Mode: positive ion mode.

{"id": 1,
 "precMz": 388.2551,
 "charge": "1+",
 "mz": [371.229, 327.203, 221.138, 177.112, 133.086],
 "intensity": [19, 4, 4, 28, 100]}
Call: Main product ions: 371.229 C16H35O9+, 327.203 C14H31O8+, 177.112 C8H17O4+, 133.086 C6H13O3+. C16H34O9, seen as [M+NH4]+; assigned to Octaethylene glycol, OCCOCCOCCOCCOCCOCCOCCOCCO. Retention time: 148 s.
Structure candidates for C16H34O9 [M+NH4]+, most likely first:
  0.92 Octaethylene glycol, OCCOCCOCCOCCOCCOCCOCCOCCO
  0.08 something else

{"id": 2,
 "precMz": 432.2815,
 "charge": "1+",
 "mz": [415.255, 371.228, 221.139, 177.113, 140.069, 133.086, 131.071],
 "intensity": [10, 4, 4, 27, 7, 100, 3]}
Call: Peaks explained: 415.255 C18H39O10+, 177.113 C8H17O4+, 133.086 C6H13O3+. C18H38O10, seen as [M+NH4]+; assigned to Nonaethylene glycol, OCCOCCOCCOCCOCCOCCOCCOCCOCCO. Class: Organooxygen compounds. Retention time: 148 s.
Structure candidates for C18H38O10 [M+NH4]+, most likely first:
  0.92 Nonaethylene glycol, OCCOCCOCCOCCOCCOCCOCCOCCOCCO
  0.08 something else

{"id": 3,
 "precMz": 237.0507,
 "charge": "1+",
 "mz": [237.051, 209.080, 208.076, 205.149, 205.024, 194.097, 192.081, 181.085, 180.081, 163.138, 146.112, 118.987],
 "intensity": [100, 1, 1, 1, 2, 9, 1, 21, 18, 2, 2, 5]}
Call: Unknown. Retention time: 154 s.

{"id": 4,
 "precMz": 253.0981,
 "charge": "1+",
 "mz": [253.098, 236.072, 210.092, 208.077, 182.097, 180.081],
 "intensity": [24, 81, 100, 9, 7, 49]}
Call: Fragments: 236.072 C15H10NO2+, 210.092 C14H12NO+, 180.081 C13H10N+. C15H13N2O2+; most likely C15H12N2O2 as [M+H]+. No structure assigned. Retention time: 155 s.

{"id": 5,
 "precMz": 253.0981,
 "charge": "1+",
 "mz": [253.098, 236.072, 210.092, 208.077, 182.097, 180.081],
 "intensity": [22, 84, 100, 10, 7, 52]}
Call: Fragments: 236.072 C15H10NO2+, 210.092 C14H12NO+, 208.077 C14H10NO+, 180.081 C13H10N+. C15H13N2O2+; most likely C15H12N2O2 as [M+H]+. No structure assigned. Retention time: 163 s.

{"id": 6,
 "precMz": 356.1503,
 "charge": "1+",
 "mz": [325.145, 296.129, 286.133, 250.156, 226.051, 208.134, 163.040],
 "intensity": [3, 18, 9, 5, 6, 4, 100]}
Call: C20H22NO5+; most likely C20H21NO5 as [M+H]+. No structure assigned. Retention time: 200 s.

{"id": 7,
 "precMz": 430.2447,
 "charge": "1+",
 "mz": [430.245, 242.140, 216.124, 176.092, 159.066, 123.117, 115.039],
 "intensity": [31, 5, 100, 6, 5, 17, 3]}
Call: Peaks explained: 216.124 C10H18NO4+, 176.092 C7H14NO4+, 159.066 C7H11O4+, 123.117 C9H15+. The ion is C21H36NO8+. Retention time: 225 s.

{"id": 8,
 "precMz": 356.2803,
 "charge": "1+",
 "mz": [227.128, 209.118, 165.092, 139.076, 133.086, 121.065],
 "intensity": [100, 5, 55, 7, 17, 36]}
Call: Fragment formulas: 227.128 C12H19O4+, 165.092 C10H13O2+, 139.076 C8H11O2+, 121.065 C8H9O+. The ion is C20H38NO4+. Retention time: 235 s.

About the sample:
Instrument: LTQ Velos ETD
Method: lipidomics LC-MS/MS positive mode
Run type: pooled QC
Dataset: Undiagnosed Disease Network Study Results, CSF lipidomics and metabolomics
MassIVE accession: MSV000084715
